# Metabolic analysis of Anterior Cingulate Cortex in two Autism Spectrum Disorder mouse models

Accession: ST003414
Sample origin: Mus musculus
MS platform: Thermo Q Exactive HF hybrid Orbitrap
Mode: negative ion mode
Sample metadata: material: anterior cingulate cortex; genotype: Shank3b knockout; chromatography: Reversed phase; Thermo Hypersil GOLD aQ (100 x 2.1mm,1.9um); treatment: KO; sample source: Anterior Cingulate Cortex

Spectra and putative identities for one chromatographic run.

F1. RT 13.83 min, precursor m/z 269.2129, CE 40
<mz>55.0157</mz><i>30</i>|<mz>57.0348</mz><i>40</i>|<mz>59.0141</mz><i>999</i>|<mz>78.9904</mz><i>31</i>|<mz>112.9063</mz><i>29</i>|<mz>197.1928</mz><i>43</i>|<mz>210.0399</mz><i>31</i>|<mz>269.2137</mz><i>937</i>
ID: Fragment formulas: 59.0141 C2H3O2-, 57.0348 C3H5O-. The ion is C16H29O3-. Confidence 0.96.

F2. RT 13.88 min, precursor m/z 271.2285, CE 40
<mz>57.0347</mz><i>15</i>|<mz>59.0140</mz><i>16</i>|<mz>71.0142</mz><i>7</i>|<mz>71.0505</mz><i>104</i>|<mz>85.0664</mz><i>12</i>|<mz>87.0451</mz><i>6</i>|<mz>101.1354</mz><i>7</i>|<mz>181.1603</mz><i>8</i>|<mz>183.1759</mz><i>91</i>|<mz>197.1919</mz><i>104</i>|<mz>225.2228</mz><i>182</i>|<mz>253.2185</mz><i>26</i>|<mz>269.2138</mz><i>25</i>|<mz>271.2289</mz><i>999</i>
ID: The ion is C16H31O3-. Class: Fatty Acyls. Confidence 1.00.

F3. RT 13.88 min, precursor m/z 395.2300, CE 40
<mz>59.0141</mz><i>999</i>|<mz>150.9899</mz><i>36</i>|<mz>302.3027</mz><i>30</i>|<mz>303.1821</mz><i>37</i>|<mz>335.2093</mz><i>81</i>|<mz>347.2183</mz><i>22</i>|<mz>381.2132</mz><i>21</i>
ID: Main product ions: 335.2093 C16H31O7-, 59.0141 C2H3O2-. Precursor ion composition C18H35O9-; no structure assigned.

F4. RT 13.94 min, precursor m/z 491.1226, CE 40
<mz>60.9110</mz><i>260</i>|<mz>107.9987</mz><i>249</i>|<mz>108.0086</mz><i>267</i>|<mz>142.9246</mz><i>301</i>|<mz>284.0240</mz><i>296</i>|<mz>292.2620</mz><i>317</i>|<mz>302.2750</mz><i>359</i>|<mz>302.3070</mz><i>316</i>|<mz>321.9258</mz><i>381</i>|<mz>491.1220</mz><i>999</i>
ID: Unknown.

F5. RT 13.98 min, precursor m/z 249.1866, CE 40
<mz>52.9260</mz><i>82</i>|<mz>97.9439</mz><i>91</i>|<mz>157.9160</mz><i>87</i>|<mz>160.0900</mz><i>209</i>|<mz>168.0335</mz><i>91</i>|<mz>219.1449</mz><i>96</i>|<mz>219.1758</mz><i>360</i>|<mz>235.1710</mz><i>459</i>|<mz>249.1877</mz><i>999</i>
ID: Ion C16H25O2-, likely [M-H]- of C16H26O2; structure open. Class: Benzene and substituted derivatives. Confidence 0.96.
Possible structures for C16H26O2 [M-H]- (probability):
  2,6-ditert-butyl-4-(methoxymethyl)phenol, COCc1cc(C(C)(C)C)c(O)c(C(C)(C)C)c1 (23%)
  4-(methoxymethyl)-2,6-bis(2-methylpropyl)phenol, COCc1cc(CC(C)C)c(O)c(CC(C)C)c1 (6%)
  Cc1cc(C(C)(C)CC(C)(C)C)cc(CO)c1O (6%)
  2,6-di(butan-2-yl)-4-(methoxymethyl)phenol, CCC(C)c1cc(COC)cc(C(C)CC)c1O (4%)
  other (61%)

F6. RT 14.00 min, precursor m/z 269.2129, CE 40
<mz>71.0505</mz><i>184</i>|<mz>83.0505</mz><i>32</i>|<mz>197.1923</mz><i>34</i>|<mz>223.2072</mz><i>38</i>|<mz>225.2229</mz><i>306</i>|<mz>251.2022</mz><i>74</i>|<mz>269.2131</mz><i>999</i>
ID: Fragment formulas: 225.2229 C15H29O-, 71.0505 C4H7O-. The ion is C16H29O3-. Class: Fatty Acyls. Confidence 1.00.

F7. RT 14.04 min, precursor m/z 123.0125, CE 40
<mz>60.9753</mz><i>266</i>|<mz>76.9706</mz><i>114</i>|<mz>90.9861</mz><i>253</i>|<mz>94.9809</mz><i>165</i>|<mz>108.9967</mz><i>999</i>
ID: Fragments: 108.9967 C2H5O3S-, 94.9809 CH3O3S-, 90.9861 C2H3O2S-, 60.9753 CHOS-. Ion formula probably C3H7O3S-. Confidence 0.63.

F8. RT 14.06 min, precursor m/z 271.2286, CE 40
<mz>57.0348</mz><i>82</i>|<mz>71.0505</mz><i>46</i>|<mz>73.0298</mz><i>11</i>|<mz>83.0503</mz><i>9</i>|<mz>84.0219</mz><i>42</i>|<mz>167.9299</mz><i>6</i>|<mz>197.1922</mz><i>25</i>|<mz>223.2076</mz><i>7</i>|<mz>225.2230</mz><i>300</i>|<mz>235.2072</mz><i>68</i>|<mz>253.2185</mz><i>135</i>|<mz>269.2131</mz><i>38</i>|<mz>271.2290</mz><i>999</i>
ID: The ion is C16H31O3-. Class: Fatty Acyls. Confidence 1.00.

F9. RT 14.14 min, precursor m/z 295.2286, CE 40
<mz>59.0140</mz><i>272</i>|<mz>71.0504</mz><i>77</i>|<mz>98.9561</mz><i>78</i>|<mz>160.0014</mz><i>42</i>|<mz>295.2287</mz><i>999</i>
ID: Fragments: 71.0504 C4H7O-, 59.0140 C2H3O2-. The ion is C18H31O3-. Confidence 0.99.

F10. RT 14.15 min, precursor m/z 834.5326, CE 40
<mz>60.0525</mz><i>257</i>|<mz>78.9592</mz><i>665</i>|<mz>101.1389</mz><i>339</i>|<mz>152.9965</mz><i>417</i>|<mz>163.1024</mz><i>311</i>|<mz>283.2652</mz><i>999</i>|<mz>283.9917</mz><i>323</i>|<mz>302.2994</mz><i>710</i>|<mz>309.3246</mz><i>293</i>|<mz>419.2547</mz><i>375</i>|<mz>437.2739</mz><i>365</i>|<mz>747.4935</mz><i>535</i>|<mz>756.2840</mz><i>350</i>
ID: Ion C46H77NO10P-, likely [M-H]- of C46H78NO10P; structure open. Class: Glycerophospholipids. Confidence 0.96.

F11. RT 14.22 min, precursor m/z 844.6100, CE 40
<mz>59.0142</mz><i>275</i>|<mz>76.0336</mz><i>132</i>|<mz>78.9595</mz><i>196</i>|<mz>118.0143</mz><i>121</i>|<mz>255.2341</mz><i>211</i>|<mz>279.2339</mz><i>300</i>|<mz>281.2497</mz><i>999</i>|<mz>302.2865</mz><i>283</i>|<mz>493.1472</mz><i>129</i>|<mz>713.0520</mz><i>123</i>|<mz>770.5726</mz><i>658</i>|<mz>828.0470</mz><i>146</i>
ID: Fragment formulas: 770.5726 C43H81NO8P-, 302.2865 C21H36N-, 281.2497 C18H33O2-, 279.2339 C18H31O2-. PC 18:1_18:1, C44H84NO8P, [M+CH3COO]-; phosphatidylcholine by its class-specific fragments.

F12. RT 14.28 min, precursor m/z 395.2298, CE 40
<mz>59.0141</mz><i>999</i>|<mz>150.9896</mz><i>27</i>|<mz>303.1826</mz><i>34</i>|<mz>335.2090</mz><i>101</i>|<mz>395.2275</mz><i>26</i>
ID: The ion is best explained as C18H35O9-.

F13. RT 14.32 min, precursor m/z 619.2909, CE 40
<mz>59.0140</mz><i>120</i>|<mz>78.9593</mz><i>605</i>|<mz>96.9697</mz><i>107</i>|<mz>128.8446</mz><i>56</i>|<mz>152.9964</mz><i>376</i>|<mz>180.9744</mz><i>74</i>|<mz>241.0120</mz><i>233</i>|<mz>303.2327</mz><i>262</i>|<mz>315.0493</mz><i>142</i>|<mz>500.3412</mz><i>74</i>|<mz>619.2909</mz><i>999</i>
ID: Fragments: 315.0493 C9H16O10P-, 241.0120 C6H10O8P-, 152.9964 C3H6O5P-, 78.9593 O3P-. [M-H]- of LPI 20:4, C29H49O12P (rule-based lipid annotation). The chain is known only by its carbons and double bonds.

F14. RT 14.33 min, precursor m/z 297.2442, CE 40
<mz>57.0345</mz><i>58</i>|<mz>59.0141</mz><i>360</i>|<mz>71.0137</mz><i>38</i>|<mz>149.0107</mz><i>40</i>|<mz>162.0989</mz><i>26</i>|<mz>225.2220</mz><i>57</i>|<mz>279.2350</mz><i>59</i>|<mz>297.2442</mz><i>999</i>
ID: Peaks explained: 71.0137 C3H3O2-, 59.0141 C2H3O2-, 57.0345 C3H5O-. The ion is C18H33O3-. Class: Fatty Acyls. Confidence 1.00.

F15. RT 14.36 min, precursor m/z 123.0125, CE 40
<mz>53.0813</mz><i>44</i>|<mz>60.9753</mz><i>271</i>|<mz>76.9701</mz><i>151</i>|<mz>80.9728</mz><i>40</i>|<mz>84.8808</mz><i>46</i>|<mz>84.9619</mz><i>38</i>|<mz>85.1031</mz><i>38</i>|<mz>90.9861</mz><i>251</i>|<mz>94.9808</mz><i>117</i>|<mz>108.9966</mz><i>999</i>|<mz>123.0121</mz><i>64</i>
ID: Main product ions: 108.9966 C2H5O3S-, 60.9753 CHOS-. Ion formula probably C3H7O3S-. Confidence 0.63.

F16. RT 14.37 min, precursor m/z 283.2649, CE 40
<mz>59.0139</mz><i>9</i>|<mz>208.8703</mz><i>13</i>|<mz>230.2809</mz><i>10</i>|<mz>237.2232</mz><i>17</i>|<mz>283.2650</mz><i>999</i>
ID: Assigned ions: 237.2232 C16H29O-, 59.0139 C2H3O2-. The ion is C18H35O2-. May be an in-source fragment. Confidence 1.00.

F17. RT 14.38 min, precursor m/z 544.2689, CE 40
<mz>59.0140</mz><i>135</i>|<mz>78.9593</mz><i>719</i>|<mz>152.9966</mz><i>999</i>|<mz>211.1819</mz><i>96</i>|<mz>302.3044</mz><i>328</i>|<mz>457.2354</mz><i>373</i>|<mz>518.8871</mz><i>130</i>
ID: Lipid LPS 20:4 (C26H44NO9P, [M-H]-); chains and positions are not fixed. Confidence 0.92.

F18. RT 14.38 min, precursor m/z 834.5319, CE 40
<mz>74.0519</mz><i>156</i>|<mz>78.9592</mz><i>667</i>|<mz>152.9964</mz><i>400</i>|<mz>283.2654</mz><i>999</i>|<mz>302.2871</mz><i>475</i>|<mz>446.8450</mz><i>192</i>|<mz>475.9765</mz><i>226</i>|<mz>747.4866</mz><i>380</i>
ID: Ion C46H77NO10P-, likely [M-H]- of C46H78NO10P; structure open. Class: Glycerophospholipids. Confidence 0.97.

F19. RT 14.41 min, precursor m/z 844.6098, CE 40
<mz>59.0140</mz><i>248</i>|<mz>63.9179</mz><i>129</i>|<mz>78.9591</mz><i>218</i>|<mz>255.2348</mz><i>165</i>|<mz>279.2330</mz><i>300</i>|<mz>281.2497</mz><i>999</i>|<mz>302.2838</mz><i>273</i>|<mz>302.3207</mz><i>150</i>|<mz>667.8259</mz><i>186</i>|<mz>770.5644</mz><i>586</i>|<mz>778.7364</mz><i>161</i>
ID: The ion is C46H87NO10P-. Class: Glycerophospholipids. Confidence 0.98.

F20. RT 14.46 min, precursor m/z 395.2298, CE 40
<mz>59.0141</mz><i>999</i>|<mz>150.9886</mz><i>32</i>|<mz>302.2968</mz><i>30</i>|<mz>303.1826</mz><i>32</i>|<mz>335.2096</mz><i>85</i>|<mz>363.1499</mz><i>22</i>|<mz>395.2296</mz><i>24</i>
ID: Peaks explained: 335.2096 C16H31O7-, 59.0141 C2H3O2-. The ion is best explained as C18H35O9-.

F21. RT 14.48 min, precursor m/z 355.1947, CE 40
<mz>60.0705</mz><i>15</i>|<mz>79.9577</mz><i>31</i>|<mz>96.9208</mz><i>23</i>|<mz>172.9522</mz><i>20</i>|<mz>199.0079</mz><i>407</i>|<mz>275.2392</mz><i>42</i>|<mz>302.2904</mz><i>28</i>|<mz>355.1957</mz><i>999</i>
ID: Ion C19H31O4S-, likely [M-H]- of C19H32O4S; structure open. Confidence 0.92.

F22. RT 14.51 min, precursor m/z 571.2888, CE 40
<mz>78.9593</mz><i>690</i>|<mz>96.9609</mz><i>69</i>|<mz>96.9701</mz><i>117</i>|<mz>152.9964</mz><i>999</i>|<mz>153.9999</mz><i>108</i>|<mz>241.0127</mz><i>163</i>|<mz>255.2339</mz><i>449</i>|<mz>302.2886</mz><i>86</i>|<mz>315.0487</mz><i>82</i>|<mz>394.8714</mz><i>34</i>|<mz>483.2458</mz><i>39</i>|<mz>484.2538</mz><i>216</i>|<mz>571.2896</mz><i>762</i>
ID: Peaks explained: 255.2339 C16H31O2-, 152.9964 C3H6O5P-, 78.9593 O3P-. Lipid: LPI 16:0 (C25H49O12P, [M-H]-).

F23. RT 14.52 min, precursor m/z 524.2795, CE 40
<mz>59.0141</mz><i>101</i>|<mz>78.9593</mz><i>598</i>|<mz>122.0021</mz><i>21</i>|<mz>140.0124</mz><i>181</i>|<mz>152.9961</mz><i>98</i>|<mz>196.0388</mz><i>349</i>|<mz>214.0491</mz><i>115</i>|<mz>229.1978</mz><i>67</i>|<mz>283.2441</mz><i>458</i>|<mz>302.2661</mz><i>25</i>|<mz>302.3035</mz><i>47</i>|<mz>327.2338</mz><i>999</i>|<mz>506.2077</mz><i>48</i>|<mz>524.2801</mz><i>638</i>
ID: LPE 22:6, C27H44NO7P, [M-H]-; lysophosphatidylethanolamine by its class-specific fragments. Double-bond position and branching are not determined.

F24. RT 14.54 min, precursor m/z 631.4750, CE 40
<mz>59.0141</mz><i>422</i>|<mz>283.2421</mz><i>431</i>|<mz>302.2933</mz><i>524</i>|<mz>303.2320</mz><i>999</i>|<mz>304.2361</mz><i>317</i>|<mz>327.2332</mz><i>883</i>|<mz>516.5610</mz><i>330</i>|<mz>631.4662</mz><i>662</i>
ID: Unassigned.

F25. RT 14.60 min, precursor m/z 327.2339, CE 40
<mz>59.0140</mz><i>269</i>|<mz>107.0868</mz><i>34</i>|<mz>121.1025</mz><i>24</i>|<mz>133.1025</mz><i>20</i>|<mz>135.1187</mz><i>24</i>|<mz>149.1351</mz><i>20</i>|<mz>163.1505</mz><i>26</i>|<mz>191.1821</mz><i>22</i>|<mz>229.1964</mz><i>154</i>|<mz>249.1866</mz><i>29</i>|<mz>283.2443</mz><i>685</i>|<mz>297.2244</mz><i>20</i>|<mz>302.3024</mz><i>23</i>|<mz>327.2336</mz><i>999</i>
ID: Lipid FA 22:6 (C22H32O2, [M-H]-); chains and positions are not fixed. Confidence 0.93.

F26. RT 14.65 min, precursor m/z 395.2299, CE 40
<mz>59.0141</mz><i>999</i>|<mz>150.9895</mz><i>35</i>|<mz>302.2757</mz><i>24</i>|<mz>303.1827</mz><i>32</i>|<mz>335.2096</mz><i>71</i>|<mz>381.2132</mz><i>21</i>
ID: The ion is best explained as C18H35O9-.

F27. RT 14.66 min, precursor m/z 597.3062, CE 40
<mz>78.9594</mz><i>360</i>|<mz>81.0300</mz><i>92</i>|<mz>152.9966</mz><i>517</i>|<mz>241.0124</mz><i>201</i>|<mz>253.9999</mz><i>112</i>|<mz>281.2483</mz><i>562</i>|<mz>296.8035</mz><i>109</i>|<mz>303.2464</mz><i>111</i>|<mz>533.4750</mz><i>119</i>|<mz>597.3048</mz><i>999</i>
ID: LPI 18:1, C27H51O12P, [M-H]-; lysophosphatidylinositol by its class-specific fragments. The chain is known only by its carbons and double bonds.

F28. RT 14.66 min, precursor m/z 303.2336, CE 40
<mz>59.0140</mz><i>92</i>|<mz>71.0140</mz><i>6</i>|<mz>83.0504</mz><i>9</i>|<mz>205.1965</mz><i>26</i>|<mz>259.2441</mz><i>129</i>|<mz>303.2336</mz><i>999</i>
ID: Main product ions: 259.2441 C19H31-, 59.0140 C2H3O2-. FA 20:4, C20H32O2, [M-H]- (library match). The chain is known only by its carbons and double bonds. Class: fatty acid.

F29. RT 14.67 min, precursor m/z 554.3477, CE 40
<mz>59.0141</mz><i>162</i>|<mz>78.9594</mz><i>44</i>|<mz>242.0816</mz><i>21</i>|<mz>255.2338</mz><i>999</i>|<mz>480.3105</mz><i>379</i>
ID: Fragments: 480.3105 C23H47NO7P-, 255.2338 C16H31O2-, 59.0141 C2H3O2-. The ion is C26H53NO9P-. Class: Glycerophospholipids. Confidence 1.00.

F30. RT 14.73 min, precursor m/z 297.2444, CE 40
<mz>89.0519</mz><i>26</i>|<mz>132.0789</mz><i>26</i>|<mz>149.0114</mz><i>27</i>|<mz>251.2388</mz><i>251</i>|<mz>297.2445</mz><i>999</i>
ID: The ion is C18H33O3-. Class: Fatty Acyls. Confidence 1.00.

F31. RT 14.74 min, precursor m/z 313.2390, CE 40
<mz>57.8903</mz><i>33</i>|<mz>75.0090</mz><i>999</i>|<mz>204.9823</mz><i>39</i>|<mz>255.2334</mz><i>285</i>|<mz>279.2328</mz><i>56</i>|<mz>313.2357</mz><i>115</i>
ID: The ion is C18H33O4-. Confidence 0.96.

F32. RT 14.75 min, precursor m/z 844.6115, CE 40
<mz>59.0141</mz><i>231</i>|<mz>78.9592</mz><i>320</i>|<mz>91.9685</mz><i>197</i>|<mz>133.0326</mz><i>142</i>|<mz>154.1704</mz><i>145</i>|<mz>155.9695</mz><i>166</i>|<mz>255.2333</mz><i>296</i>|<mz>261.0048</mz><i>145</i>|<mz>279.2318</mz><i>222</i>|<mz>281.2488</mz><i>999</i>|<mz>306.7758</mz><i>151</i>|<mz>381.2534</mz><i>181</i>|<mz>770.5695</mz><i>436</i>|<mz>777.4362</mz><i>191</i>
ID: [M+CH3COO]- of PC 18:1_18:1, C44H84NO8P (rule-based lipid annotation).

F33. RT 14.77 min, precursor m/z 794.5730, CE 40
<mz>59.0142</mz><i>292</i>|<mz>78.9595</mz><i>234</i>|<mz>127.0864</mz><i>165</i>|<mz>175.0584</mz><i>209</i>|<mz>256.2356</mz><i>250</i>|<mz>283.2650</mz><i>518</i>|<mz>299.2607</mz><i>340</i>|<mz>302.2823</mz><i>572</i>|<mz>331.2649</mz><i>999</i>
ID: Ion C45H81NO8P-, likely [M-H]- of C45H82NO8P; structure open. Class: Glycerophospholipids. Confidence 0.94.
